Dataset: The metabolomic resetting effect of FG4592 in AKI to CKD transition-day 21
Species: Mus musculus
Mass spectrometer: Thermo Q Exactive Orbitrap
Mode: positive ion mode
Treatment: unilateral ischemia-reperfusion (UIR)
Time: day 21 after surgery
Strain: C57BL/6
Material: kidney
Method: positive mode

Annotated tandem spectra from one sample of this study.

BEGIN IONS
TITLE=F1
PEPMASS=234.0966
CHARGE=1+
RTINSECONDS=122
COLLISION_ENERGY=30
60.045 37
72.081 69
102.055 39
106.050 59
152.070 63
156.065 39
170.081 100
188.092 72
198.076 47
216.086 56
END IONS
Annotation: Likely formula C9H15NO6 ([M+H]+, ion C9H16NO6+). Estimated probability 0.97.
Annotated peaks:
- 60.045: C2H6NO+
- 72.081: C4H10N+
- 102.055: C4H8NO2+
- 106.050: C3H8NO3+
- 152.070: C8H10NO2+
- 156.065: C7H10NO3+
- 170.081: C8H12NO3+
- 188.092: C8H14NO4+
- 198.076: C9H12NO4+
- 216.086: C9H14NO5+
Chance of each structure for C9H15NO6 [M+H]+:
- 6-[[(1S)-1-carboxy-2-hydroxyethyl]amino]-6-oxohexanoic acid, O=C(O)CCCCC(=O)NC(CO)C(=O)O (in silico) 5%
- CC(CC(=O)O)CC(=O)NC(CO)C(=O)O (in silico) 5%
- none of these 90%

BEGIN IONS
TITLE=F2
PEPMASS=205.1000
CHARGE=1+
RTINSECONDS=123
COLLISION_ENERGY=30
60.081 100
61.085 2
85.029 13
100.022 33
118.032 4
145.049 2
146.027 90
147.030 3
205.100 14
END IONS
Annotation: Best ion formula, uncertain: C8H17N2O2S+. Estimated probability 0.69.
Annotated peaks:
- 60.081: C3H10N+
- 85.029: C4H5O2+
- 100.022: C4H6NS+
- 118.032: C4H8NOS+
- 146.027: C5H8NO2S+
- 205.100: C8H17N2O2S+ precursor
Chance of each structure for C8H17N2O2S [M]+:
- C[N+](C)(C)CC1NC(C(=O)O)CS1 (in silico) 17%
- none of these 83%

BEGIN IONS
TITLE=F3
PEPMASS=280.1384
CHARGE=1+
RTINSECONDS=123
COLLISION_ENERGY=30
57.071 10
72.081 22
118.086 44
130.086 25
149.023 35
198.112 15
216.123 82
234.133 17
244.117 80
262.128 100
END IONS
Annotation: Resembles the [M+H]+ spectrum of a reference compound (CC(C)CC(NC(C=O)C(O)C(O)C(O)CO)C(=O)O, m/z 294.1547); the precursor differs by -CH2. 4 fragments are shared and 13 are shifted. Formula C11H21NO7, [M+H]+. The scaffold is a hypothesis.
Annotated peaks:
- 57.071: C4H9+
- 72.081: C4H10N+
- 118.086: C5H12NO2+
- 198.112: C10H16NO3+
- 216.123: C10H18NO4+
- 234.133: C10H20NO5+
- 244.117: C11H18NO5+
- 262.128: C11H20NO6+

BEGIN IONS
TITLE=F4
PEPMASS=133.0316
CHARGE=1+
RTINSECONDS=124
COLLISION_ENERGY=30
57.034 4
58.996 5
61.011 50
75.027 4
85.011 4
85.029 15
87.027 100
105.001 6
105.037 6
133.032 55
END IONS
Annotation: Composition C5H9O2S+; not identified further. Class: Lactones. Estimated probability 1.00.
Annotated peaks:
- 57.034: C3H5O+
- 58.996: C2H3S+
- 61.011: C2H5S+
- 85.011: C4H5S+
- 85.029: C4H5O2+
- 87.027: C4H7S+
- 105.001: C3H5O2S+
- 105.037: C4H9OS+
- 133.032: C5H9O2S+ precursor

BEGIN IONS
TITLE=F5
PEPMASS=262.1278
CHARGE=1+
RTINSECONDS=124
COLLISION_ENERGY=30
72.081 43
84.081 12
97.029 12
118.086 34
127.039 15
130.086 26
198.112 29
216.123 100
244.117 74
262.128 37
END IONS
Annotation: Composition C11H20NO6+; not identified further. Estimated probability 1.00.
Annotated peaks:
- 72.081: C4H10N+
- 84.081: C5H10N+
- 97.029: C5H5O2+
- 118.086: C5H12NO2+
- 127.039: C6H7O3+
- 130.086: C6H12NO2+
- 198.112: C10H16NO3+
- 216.123: C10H18NO4+
- 244.117: C11H18NO5+
- 262.128: C11H20NO6+ precursor

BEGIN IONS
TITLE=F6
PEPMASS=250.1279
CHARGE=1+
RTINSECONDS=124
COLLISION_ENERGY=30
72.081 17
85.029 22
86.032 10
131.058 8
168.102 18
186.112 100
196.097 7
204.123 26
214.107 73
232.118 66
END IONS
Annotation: Likely formula C10H19NO6 ([M+H]+, ion C10H20NO6+). Class: Carboxylic acids and derivatives. Estimated probability 0.98.
Annotated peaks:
- 72.081: C4H10N+
- 85.029: C4H5O2+
- 168.102: C9H14NO2+
- 186.112: C9H16NO3+
- 196.097: C10H14NO3+
- 204.123: C9H18NO4+
- 214.107: C10H16NO4+
- 232.118: C10H18NO5+
Chance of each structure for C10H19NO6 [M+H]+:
- CC(C)C(NCC1(O)OCC(O)C1O)C(=O)O (in silico) 14%
- CC(C)C(NCC(=O)C(O)C(O)CO)C(=O)O 13%
- O=C(O)CCCCNCC1(O)OCC(O)C1O 4%
- none of these 69%

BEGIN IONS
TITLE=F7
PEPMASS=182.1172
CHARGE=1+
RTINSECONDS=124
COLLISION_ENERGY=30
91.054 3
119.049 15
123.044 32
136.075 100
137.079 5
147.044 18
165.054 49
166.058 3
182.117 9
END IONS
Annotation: Likely formula C10H15NO2 ([M+H]+, ion C10H16NO2+). Estimated probability 0.93.
Annotated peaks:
- 119.049: C8H7O+
- 123.044: C7H7O2+
- 136.075: C8H10NO+
- 182.117: C10H16NO2+ precursor
Chance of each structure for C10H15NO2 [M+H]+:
- Etilefrine, CCNCC(O)c1cccc(O)c1 38%
- none of these 62%

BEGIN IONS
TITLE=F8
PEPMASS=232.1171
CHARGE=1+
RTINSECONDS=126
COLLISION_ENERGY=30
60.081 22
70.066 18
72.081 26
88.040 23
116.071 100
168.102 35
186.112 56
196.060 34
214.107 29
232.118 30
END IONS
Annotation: Composition C10H18NO5+; not identified further. Class: Carboxylic acids and derivatives. Estimated probability 1.00.
Annotated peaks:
- 60.081: C3H10N+
- 70.066: C4H8N+
- 72.081: C4H10N+
- 88.040: C3H6NO2+
- 116.071: C5H10NO2+
- 168.102: C9H14NO2+
- 186.112: C9H16NO3+
- 214.107: C10H16NO4+
- 232.118: C10H18NO5+ precursor

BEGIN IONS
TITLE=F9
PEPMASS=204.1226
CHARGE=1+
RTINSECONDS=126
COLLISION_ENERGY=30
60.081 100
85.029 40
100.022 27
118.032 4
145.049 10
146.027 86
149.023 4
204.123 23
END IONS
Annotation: Composition C9H18NO4+; not identified further. Estimated probability 1.00.
Annotated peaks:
- 60.081: C3H10N+
- 85.029: C4H5O2+
- 145.049: C6H9O4+
- 204.123: C9H18NO4+ precursor

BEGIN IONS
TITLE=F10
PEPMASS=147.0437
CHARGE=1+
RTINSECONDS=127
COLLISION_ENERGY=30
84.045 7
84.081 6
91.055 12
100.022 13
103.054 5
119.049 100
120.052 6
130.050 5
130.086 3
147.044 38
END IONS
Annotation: Composition C9H7O2+; not identified further. May be an in-source fragment. Estimated probability 1.00.
Annotated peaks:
- 91.055: C7H7+
- 103.054: C8H7+
- 119.049: C8H7O+
- 147.044: C9H7O2+ precursor

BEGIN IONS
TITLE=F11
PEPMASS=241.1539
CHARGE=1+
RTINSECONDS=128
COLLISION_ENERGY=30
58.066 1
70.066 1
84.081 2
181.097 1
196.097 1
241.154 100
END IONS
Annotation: Composition C12H21N2O3+; not identified further. Estimated probability 0.91.
Annotated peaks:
- 58.066: C3H8N+
- 70.066: C4H8N+
- 84.081: C5H10N+
- 181.097: C9H13N2O2+
- 196.097: C10H14NO3+
- 241.154: C12H21N2O3+ precursor

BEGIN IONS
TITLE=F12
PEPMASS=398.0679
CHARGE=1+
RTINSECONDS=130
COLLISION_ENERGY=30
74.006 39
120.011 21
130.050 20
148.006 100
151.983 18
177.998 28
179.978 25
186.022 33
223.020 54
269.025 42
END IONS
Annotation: Likely formula C12H19N3O8S2 ([M+H]+, ion C12H20N3O8S2+). Class: Carboxylic acids and derivatives. Estimated probability 0.99.
Annotated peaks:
- 74.006: C2H4NS+
- 120.011: C3H6NO2S+
- 130.050: C5H8NO3+
- 148.006: C4H6NO3S+
- 186.022: C7H8NO3S+
- 269.025: C7H13N2O5S2+
Chance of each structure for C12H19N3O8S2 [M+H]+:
- NC(CCC(=O)NC(CSSCC(NC=O)C(=O)O)C(=O)O)C(=O)O (in silico) 15%
- none of these 85%

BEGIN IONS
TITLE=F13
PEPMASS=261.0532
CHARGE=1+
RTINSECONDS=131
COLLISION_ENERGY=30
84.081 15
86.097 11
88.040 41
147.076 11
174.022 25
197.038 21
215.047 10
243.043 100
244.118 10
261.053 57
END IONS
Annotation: Composition C9H13N2O5S+; not identified further. Class: Carboxylic acids and derivatives. Estimated probability 1.00.
Annotated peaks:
- 84.081: C5H10N+
- 88.040: C3H6NO2+
- 147.076: C5H11N2O3+
- 174.022: C6H8NO3S+
- 197.038: C8H9N2O2S+
- 243.043: C9H11N2O4S+
- 261.053: C9H13N2O5S+ precursor

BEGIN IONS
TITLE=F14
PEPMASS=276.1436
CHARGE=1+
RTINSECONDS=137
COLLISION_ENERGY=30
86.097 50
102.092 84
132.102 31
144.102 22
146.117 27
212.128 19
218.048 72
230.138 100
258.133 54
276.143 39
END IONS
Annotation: Composition C12H22NO6+; not identified further. Class: Carboxylic acids and derivatives. Estimated probability 1.00.
Annotated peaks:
- 86.097: C5H12N+
- 102.092: C5H12NO+
- 132.102: C6H14NO2+
- 144.102: C7H14NO2+
- 146.117: C7H16NO2+
- 212.128: C11H18NO3+
- 230.138: C11H20NO4+
- 258.133: C12H20NO5+
- 276.143: C12H22NO6+ precursor

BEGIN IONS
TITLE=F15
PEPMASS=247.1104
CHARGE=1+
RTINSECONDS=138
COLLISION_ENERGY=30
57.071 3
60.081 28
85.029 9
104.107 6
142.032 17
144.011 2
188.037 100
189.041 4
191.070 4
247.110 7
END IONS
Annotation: Best ion formula, uncertain: C10H19N2O3S+. Estimated probability 0.51.
Annotated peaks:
- 60.081: C3H10N+
- 85.029: C4H5O2+
- 104.107: C5H14NO+
- 142.032: C6H8NOS+
- 188.037: C7H10NO3S+
- 247.110: C10H19N2O3S+ precursor

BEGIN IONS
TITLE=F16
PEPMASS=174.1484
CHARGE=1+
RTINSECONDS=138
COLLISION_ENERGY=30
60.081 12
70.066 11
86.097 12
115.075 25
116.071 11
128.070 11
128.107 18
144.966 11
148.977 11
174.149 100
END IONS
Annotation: Composition C9H20NO2+; not identified further. Estimated probability 0.99.
Annotated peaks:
- 60.081: C3H10N+
- 70.066: C4H8N+
- 86.097: C5H12N+
- 115.075: C6H11O2+
- 116.071: C5H10NO2+
- 128.107: C7H14NO+
- 174.149: C9H20NO2+ precursor
Chance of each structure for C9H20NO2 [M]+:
- [(2R)-2-hydroxy-4-oxohexyl]-trimethylazanium, CCC(=O)CC(O)C[N+](C)(C)C 38%
- Muscarine, CC1OC(C[N+](C)(C)C)CC1O 7%
- none of these 55%

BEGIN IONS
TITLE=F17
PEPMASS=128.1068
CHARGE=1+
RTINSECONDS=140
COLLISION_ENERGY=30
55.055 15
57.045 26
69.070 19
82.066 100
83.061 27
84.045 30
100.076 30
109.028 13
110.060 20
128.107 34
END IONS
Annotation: Composition C7H14NO+; not identified further. May be an in-source fragment. Estimated probability 0.97.
Annotated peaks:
- 55.055: C4H7+
- 69.070: C5H9+
- 82.066: C5H8N+
- 84.045: C4H6NO+
- 100.076: C5H10NO+
- 128.107: C7H14NO+ precursor

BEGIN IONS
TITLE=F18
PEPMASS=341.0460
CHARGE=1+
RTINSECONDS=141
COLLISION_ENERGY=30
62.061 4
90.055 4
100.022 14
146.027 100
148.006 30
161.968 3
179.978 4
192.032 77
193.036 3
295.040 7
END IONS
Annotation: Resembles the [M+H]+ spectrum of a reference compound (CC(NC(CSSCC(N)C(=O)O)C(=O)O)C(=O)O, m/z 313.0523); the precursor differs by +CO. 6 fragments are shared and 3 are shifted. Likely C10H16N2O7S2, observed as [M+H]+. Treat the relationship as a lead only.
Annotated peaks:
- 90.055: C3H8NO2+
- 100.022: C4H6NS+
- 146.027: C5H8NO2S+
- 148.006: C4H6NO3S+
- 179.978: C4H6NO3S2+
- 192.032: C6H10NO4S+

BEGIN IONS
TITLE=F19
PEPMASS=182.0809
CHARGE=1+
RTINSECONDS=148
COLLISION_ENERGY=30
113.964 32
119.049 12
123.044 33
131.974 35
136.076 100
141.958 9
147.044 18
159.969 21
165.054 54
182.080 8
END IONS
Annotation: Composition C9H12NO3+; not identified further. May be an in-source fragment. Estimated probability 1.00.
Annotated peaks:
- 119.049: C8H7O+
- 123.044: C7H7O2+
- 136.076: C8H10NO+
- 147.044: C9H7O2+
- 165.054: C9H9O3+
- 182.080: C9H12NO3+ precursor

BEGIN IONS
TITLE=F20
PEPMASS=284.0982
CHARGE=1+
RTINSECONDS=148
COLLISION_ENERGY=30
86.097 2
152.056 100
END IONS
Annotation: Likely formula C10H13N5O5 ([M+H]+, ion C10H14N5O5+). Estimated probability 0.96.
Annotated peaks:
- 152.056: C5H6N5O+
Chance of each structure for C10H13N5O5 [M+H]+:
- Guanosine, Nc1nc2c(ncn2C2OC(CO)C(O)C2O)c(=O)[nH]1 13%
- Nc1c2ncn(C3OC(CO)C(O)C3O)c2nc[n+]1[O-] 5%
- none of these 82%

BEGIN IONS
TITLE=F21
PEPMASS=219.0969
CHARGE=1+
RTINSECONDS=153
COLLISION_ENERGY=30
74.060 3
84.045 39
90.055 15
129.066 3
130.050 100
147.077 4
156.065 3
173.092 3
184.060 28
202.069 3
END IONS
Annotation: Likely formula C8H14N2O5 ([M+H]+, ion C8H15N2O5+). Class: Carboxylic acids and derivatives. Estimated probability 0.98.
Annotated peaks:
- 84.045: C4H6NO+
- 90.055: C3H8NO2+
- 130.050: C5H8NO3+
- 147.077: C5H11N2O3+
- 184.060: C8H10NO4+
Chance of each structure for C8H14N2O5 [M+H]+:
- N-lactoylglutamine, CC(O)C(=O)NC(CCC(N)=O)C(=O)O 49%
- none of these 51%

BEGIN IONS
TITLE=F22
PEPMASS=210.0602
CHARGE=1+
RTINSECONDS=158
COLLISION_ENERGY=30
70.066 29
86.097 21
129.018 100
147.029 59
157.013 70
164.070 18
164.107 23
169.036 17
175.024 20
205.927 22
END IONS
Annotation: Composition C6H12NO7+; not identified further. Estimated probability 1.00.
Annotated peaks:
- 129.018: C5H5O4+
- 147.029: C5H7O5+
- 157.013: C6H5O5+
- 175.024: C6H7O6+

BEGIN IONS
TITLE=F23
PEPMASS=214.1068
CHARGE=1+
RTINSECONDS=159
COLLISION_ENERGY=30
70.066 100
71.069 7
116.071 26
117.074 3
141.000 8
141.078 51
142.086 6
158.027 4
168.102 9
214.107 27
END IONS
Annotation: Likely formula C10H15NO4 ([M+H]+, ion C10H16NO4+). Class: Carboxylic acids and derivatives. Estimated probability 0.93.
Annotated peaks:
- 70.066: C4H8N+
- 116.071: C5H10NO2+
- 142.086: C7H12NO2+
- 168.102: C9H14NO2+
- 214.107: C10H16NO4+ precursor

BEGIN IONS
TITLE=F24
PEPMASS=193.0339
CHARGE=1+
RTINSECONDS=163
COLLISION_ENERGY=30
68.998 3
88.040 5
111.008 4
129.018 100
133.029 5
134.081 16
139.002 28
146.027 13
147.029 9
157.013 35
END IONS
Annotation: [M+H]+ of Citric acid (C6H8O7); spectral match. O=C(O)CC(O)(CC(=O)O)C(=O)O. Compound class: Organic acids and derivatives / Carboxylic acids and derivatives.
Annotated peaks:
- 68.998: C3HO2+
- 111.008: C5H3O3+
- 129.018: C5H5O4+
- 147.029: C5H7O5+
- 157.013: C6H5O5+

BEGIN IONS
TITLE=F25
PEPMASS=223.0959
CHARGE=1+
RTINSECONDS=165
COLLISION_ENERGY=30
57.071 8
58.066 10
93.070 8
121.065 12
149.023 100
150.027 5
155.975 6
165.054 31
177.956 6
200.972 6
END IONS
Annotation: Likely formula C12H14O4 ([M+H]+, ion C12H15O4+). Estimated probability 0.94.
Annotated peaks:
- 57.071: C4H9+
- 93.070: C7H9+
- 121.065: C8H9O+
- 149.023: C8H5O3+
- 165.054: C9H9O3+
Chance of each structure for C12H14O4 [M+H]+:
- Diethyl phthalate, CCOC(=O)c1ccccc1C(=O)OCC 27%
- none of these 73%

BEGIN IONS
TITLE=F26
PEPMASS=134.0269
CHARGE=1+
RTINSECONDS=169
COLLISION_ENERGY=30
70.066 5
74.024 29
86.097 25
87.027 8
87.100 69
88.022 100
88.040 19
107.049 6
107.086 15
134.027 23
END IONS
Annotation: Likely formula C4H7NO2S ([M+H]+, ion C4H8NO2S+). Estimated probability 0.96.
Annotated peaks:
- 70.066: C4H8N+
- 74.024: C2H4NO2+
- 88.022: C3H6NS+
- 88.040: C3H6NO2+
- 134.027: C4H8NO2S+ precursor
Chance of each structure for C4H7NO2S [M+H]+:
- Thiazolidine-4-carboxylic acid, O=C(O)C1CSCN1 49%
- 2-amino-4-sulfanylidenebutanoic acid, NC(CC=S)C(=O)O 5%
- 3,4-dihydro-2H-1,3-thiazole-1-carboxylic acid, O=C(O)S1=CCNC1 3%
- none of these 43%

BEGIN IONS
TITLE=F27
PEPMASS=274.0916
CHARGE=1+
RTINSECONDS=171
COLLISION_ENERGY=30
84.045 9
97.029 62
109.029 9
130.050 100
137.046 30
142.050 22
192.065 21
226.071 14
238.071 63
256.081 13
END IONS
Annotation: Composition C11H16NO7+; not identified further. Class: Carboxylic acids and derivatives. Estimated probability 0.99.
Annotated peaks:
- 84.045: C4H6NO+
- 97.029: C5H5O2+
- 109.029: C6H5O2+
- 130.050: C5H8NO3+
- 142.050: C6H8NO3+
- 192.065: C10H10NO3+
- 226.071: C10H12NO5+
- 238.071: C11H12NO5+
- 256.081: C11H14NO6+
Chance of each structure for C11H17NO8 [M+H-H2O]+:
- N-Fructosyl pyroglutamate, O=C(O)C1CCC(=O)N1CC1(O)OC(CO)C(O)C1O 12%
- O=C(O)C1CCC(=O)N1CC1(O)OCC(O)C(O)C1O 7%
- O=C(CN1C(=O)CCC1C(=O)O)C(O)C(O)C(O)CO 4%
- none of these 77%

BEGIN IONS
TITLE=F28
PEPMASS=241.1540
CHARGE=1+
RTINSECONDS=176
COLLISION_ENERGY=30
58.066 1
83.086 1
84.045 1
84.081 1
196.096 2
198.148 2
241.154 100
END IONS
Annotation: Best ion formula, uncertain: C12H21N2O3+. Estimated probability 0.62.
Annotated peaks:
- 58.066: C3H8N+
- 83.086: C6H11+
- 84.045: C4H6NO+
- 84.081: C5H10N+
- 196.096: C10H14NO3+
- 198.148: C11H20NO2+
- 241.154: C12H21N2O3+ precursor
Chance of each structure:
- Lorbamate, CCCC(C)(COC(N)=O)COC(=O)NC1CC1 as [M+H-H2O]+ 15%
- N,N-dimethyl-prolyl-proline, C[N+]1(C)CCCC1C(=O)N1CCCC1C(=O)O as [M]+ 4%
- none of these 81%

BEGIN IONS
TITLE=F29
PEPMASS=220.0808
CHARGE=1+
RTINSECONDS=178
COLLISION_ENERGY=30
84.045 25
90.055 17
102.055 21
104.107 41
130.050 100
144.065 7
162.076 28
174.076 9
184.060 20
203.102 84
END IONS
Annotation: Likely formula C8H13NO6 ([M+H]+, ion C8H14NO6+). Class: Carboxylic acids and derivatives. Estimated probability 0.96.
Annotated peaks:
- 84.045: C4H6NO+
- 90.055: C3H8NO2+
- 102.055: C4H8NO2+
- 104.107: C5H14NO+
- 130.050: C5H8NO3+
- 144.065: C6H10NO3+
- 162.076: C6H12NO4+
- 174.076: C7H12NO4+
- 184.060: C8H10NO4+

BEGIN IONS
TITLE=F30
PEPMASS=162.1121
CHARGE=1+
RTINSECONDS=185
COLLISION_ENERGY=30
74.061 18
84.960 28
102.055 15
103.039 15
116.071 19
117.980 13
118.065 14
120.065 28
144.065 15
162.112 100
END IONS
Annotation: Composition C7H16NO3+; not identified further. Estimated probability 0.97.
Annotated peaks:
- 74.061: C3H8NO+
- 102.055: C4H8NO2+
- 103.039: C4H7O3+
- 116.071: C5H10NO2+
- 120.065: C4H10NO3+
- 162.112: C7H16NO3+ precursor

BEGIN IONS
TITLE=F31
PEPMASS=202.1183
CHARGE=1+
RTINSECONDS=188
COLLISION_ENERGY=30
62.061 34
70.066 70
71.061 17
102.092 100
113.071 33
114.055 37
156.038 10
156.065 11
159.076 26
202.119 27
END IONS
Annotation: Composition C8H16N3O3+; not identified further. Estimated probability 0.97.
Annotated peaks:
- 62.061: C2H8NO+
- 70.066: C4H8N+
- 71.061: C3H7N2+
- 102.092: C5H12NO+
- 113.071: C5H9N2O+
- 114.055: C5H8NO2+
- 156.065: C7H10NO3+
- 159.076: C6H11N2O3+
- 202.119: C8H16N3O3+ precursor

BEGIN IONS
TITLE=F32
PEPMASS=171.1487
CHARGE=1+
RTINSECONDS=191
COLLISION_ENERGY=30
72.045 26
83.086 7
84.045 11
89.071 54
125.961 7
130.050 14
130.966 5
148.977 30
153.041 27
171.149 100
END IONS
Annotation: Likely formula C9H18N2O ([M+H]+, ion C9H19N2O+). Estimated probability 0.92.
Annotated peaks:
- 72.045: C3H6NO+
- 83.086: C6H11+
- 84.045: C4H6NO+
- 89.071: C3H9N2O+
- 171.149: C9H19N2O+ precursor
Chance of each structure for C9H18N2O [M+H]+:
- 3-Cyclohexyl-1,1-dimethylurea, CN(C)C(=O)NC1CCCCC1 26%
- none of these 74%

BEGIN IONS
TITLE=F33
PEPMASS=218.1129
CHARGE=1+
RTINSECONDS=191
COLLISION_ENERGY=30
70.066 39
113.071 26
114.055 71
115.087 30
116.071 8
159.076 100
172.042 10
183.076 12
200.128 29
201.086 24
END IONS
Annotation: C8H15N3O4, seen as [M+H]+; assigned to Acetylcitrulline, CC(=O)NC(CCCNC(N)=O)C(=O)O. Class: Carboxylic acids and derivatives. Estimated probability 0.91.
Annotated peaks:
- 70.066: C4H8N+
- 113.071: C5H9N2O+
- 114.055: C5H8NO2+
- 115.087: C5H11N2O+
- 116.071: C5H10NO2+
- 159.076: C6H11N2O3+ (*C(CCCNC(N)=O)C(=O)O)
- 183.076: C8H11N2O3+
- 201.086: C8H13N2O4+
Chance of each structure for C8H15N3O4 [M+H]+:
- Acetylcitrulline, CC(=O)NC(CCCNC(N)=O)C(=O)O 91%
- none of these 9%

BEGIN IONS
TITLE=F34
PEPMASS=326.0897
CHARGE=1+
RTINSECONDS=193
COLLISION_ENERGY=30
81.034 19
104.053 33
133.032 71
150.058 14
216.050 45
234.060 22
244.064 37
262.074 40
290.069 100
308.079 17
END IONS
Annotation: Likely formula C11H19NO8S ([M+H]+, ion C11H20NO8S+). Class: Carboxylic acids and derivatives. Estimated probability 0.98.
Annotated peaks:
- 81.034: C5H5O+
- 104.053: C4H10NS+
- 133.032: C5H9O2S+
- 150.058: C5H12NO2S+
- 216.050: C8H10NO6+
- 234.060: C8H12NO7+
- 244.064: C10H14NO4S+
- 262.074: C10H16NO5S+
- 290.069: C11H16NO6S+
- 308.079: C11H18NO7S+

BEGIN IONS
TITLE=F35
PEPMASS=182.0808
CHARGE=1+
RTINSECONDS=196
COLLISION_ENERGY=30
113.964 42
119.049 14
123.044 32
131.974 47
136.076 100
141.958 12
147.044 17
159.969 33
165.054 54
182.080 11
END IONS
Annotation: Composition C9H12NO3+; not identified further. Class: Carboxylic acids and derivatives. May be an in-source fragment. Estimated probability 1.00.
Annotated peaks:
- 119.049: C8H7O+
- 123.044: C7H7O2+
- 136.076: C8H10NO+
- 147.044: C9H7O2+
- 165.054: C9H9O3+
- 182.080: C9H12NO3+ precursor

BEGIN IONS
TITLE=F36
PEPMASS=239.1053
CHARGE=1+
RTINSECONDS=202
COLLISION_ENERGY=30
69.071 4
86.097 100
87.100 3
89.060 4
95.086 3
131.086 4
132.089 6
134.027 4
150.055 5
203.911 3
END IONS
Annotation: Likely formula C8H18N2O4S ([M+H]+, ion C8H19N2O4S+). Class: Carboxylic acids and derivatives. Estimated probability 0.95.
Annotated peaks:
- 86.097: C5H12N+
- 134.027: C4H8NO2S+

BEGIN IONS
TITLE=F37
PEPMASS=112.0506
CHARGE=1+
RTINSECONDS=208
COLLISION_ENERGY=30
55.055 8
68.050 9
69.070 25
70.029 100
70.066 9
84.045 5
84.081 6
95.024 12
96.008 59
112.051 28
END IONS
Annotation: Likely formula C4H5N3O ([M+H]+, ion C4H6N3O+). Estimated probability 0.97.
Annotated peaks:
- 70.029: C3H4NO+
- 95.024: C4H3N2O+
- 112.051: C4H6N3O+ precursor
Chance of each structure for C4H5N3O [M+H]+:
- Isocytosine, Nc1nc(=O)cc[nH]1 20%
- 4-amino-5H-pyrimidin-2-one, NC1=NC(=O)N=CC1 6%
- none of these 74%

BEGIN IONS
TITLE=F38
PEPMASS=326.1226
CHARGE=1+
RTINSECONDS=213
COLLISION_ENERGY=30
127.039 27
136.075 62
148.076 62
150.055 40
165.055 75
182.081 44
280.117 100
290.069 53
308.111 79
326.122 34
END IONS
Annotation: Composition C15H20NO7+; not identified further. Estimated probability 0.90.
Annotated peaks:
- 127.039: C6H7O3+
- 136.075: C8H10NO+
- 148.076: C9H10NO+
- 150.055: C8H8NO2+
- 165.055: C9H9O3+
- 182.081: C9H12NO3+
- 280.117: C14H18NO5+
- 326.122: C15H20NO7+ precursor
Chance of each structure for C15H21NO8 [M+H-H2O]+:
- N-Fructosyl tyrosine, O=C(O)C(Cc1ccc(O)cc1)NCC1(O)OC(CO)C(O)C1O 13%
- O=C(O)C(Cc1ccc(O)cc1)NCC(=O)C(O)C(O)C(O)CO 6%
- N-(1-deoxy-fructopyranos-1-yl)-tyrosine betaine, O=C(O)C(Cc1ccc(O)cc1)NCC1(O)OCC(O)C(O)C1O 5%
- none of these 76%
